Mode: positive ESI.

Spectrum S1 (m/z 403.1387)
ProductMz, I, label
403.1391, 100, C21H23O8+ (precursor)
373.0924, 98, C19H17O8+ (C2H6 lost)
388.1133, 21, 
211.0236, 18, C9H7O6+
355.0786, 12, 
374.0897, 12, 
330.0699, 10, 
327.0805, 10, 
375.1064, 7, 
84.0803, 7, 
197.0117, 7, 
390.1190, 6, 
124.1174, 6, 
299.0895, 5, 
240.2284, 5, 
357.0617, 5, 
212.1434, 5, 
221.1441, 5, 
131.0597, 5, 
139.0795, 5, 
216.0905, 5, 
132.1033, 4, 
233.1433, 4, 
258.2590, 4, 
389.1188, 4, 
385.0163, 4, 
116.0638, 4, 
235.1675, 4, 
373.2597, 4, 
109.0635, 4, 
315.0463, 4, 
387.0083, 4, 
400.6822, 4, 
120.9586, 4, 
401.2076, 4, 
81.0712, 4, 
Result: Likely formula C21H22O8 ([M+H]+, ion C21H23O8+). RT 4.7 min.
Structure candidates for C21H22O8 [M+H]+, most likely first: 0.10 Nobiletin, COc1ccc(-c2cc(=O)c3c(OC)c(OC)c(OC)c(OC)c3o2)cc1OC; 0.06 Hexamethylquercetagetin, COc1ccc(-c2oc3cc(OC)c(OC)c(OC)c3c(=O)c2OC)cc1OC; 0.06 COc1ccc(OC)c(-c2cc(=O)c3c(OC)c(OC)c(OC)c(OC)c3o2)c1; 0.78 not listed

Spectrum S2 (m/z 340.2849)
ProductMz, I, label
280.2648, 100, C18H34NO+ (C2H4O2 lost)
263.2372, 62, C18H31O+ (C2H7NO2 lost)
322.2738, 49, C20H36NO2+ (H2O lost)
102.0558, 47, C4H8NO2+
340.2824, 31, C20H38NO3+ (precursor)
281.2668, 27, 
262.2527, 20, C18H32N+ (C2H6O3 lost)
264.2418, 13, 
304.2644, 10, C20H34NO+ (2 H2O lost)
298.2751, 8, C18H36NO2+ (C2H2O lost)
323.2728, 8, 
109.0644, 5, C7H9O+
95.0888, 4, 
237.2251, 4, 
86.0614, 3, 
99.0700, 3, 
268.2643, 3, 
97.0650, 3, 
245.2263, 3, 
103.0573, 3, 
222.2202, 2, 
83.0859, 2, 
133.0998, 2, 
149.1356, 2, 
107.0908, 2, 
135.1167, 2, 
263.2000, 2, 
202.1915, 2, 
126.0922, 2, 
119.0878, 2, 
84.0450, 2, 
227.0051, 2, 
85.0675, 2, 
123.1163, 2, 
253.2746, 2, 
282.2680, 2, 
Result: Ion formula C20H38NO3+; adduct and structure open. RT 5.4 min.
Structure candidates for C20H37NO3 [M+H]+, most likely first: 0.33 N-[(E,2S)-1-hydroxy-3-oxooctadec-4-en-2-yl]acetamide, CCCCCCCCCCCCCC=CC(=O)C(CO)NC(C)=O; 0.67 not listed

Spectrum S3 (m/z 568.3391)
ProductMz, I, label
184.0732, 100, C5H15NO4P+
568.3373, 89, C30H51NO7P+ (precursor)
104.1073, 22, C5H14NO+
523.3344, 13, 
529.3809, 10, 
439.2522, 9, 
550.3289, 8, C30H49NO6P+ (H2O lost)
531.8643, 8, 
133.0865, 7, 
144.0757, 7, 
221.1414, 7, 
166.0649, 6, C12H8N+
146.0894, 5, 
175.1124, 4, C12H15O+
565.3156, 4, 
105.1124, 4, 
317.2320, 4, 
498.8545, 4, 
219.1158, 4, 
523.8346, 4, 
105.0696, 4, 
445.8214, 4, 
89.0601, 4, 
186.1229, 4, 
338.7462, 4, 
528.2987, 4, 
564.7949, 4, 
83.0506, 4, 
304.2347, 4, 
532.3479, 4, 
80.0543, 3, 
520.3196, 3, 
138.0987, 3, 
243.1385, 3, 
386.2863, 3, 
436.7710, 3, 
Result: [M+H]+ of LPC 22:6, C30H50NO7P (rule-based lipid annotation). Double-bond position and branching are not determined. RT 5.7 min.

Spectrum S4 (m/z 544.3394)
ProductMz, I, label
544.3373, 100, C28H51NO7P+ (precursor)
184.0739, 64, C5H15NO4P+
104.1070, 27, C5H14NO+
541.2857, 22, 
125.0008, 16, C2H6O4P+
483.2498, 14, 
541.7843, 12, 
133.0856, 11, 
542.3058, 11, 
89.0614, 9, 
166.0940, 7, 
526.3311, 7, C28H49NO6P+ (H2O lost)
185.0745, 6, 
168.1067, 5, 
506.7803, 5, 
501.3335, 5, C27H50O6P+ (HNCO lost)
371.4382, 5, 
105.1092, 5, 
151.1018, 5, 
417.2472, 4, 
214.2474, 4, 
414.7693, 4, 
86.1028, 4, 
470.3979, 4, 
188.1001, 4, 
144.0610, 4, 
541.0098, 4, 
253.1292, 4, 
506.2729, 4, 
85.1065, 3, 
111.1166, 3, C8H15+
117.0731, 3, 
177.1152, 3, 
363.2446, 3, 
167.1386, 3, 
501.2213, 3, 
Result: lysophosphatidylcholine; LPC 20:4; C28H50NO7P; [M+H]+. The chain is known only by its carbons and double bonds. RT 5.7 min.

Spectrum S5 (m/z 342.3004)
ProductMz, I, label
264.2692, 100, C18H34N+ (C2H6O3 lost)
324.2891, 21, C20H38NO2+ (H2O lost)
306.2795, 18, C20H36NO+ (2 H2O lost)
265.2726, 17, 
252.2697, 10, C17H34N+ (C3H6O3 lost)
282.2791, 5, 
307.2818, 5, 
294.2785, 4, C19H36NO+ (CH4O2 lost)
325.2923, 4, 
121.1014, 2, C9H13+
247.2445, 2, 
253.2714, 2, 
79.0553, 2, 
95.0859, 1, 
266.2759, 1, 
295.2827, 1, 
Result: [M+H]+ of C20H39NO3. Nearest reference: Cer 18:1;O2/2:0; the fit is partial. RT 6.3 min.

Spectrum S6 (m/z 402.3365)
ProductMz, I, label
402.3381, 100, C26H44NO2+ (precursor)
121.0647, 58, C8H9O+
138.0922, 20, C8H12NO+
122.0680, 4, 
139.0974, 3, 
111.1176, 3, C8H15+
265.2493, 2, 
89.0591, 2, 
121.1020, 2, 
97.0633, 1, 
109.1051, 1, 
271.0322, 1, 
301.8139, 1, 
256.1382, 1, 
282.2850, 1, 
83.0494, 1, 
83.0862, 1, 
123.1115, 1, 
268.2344, 1, 
103.0527, 1, 
133.1022, 1, 
400.7532, 1, 
188.0726, 1, 
400.3717, 1, 
105.0495, 1, 
151.1486, 1, 
339.3445, 1, 
378.6612, 1, 
234.1507, 1, 
263.2767, 1, 
400.2684, 1, 
95.0872, 1, 
156.1363, 1, 
400.2388, 1, 
97.0984, 1, 
308.2942, 1, 
Result: Likely formula C26H43NO2 ([M+H]+, ion C26H44NO2+). Likely class: Phenols. RT 7.4 min.

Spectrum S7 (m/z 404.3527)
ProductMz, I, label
404.3532, 100, C26H46NO2+ (precursor)
121.0648, 82, C8H9O+
138.0887, 20, 
402.2811, 11, 
103.8597, 10, 
81.0696, 9, C6H9+
331.1615, 9, 
137.1264, 9, 
239.1517, 7, 
364.8579, 7, 
383.4341, 7, 
386.2224, 7, 
285.3028, 7, 
283.2581, 6, 
340.3636, 5, 
Result: Ion formula C26H46NO2+; adduct and structure open. RT 7.9 min.

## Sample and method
Sample origin: Homo sapiens
MS platform: maXis
Study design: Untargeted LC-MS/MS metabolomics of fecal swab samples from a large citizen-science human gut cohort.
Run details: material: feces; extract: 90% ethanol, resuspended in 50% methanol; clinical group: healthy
Data set: AmericanGut3K dataset
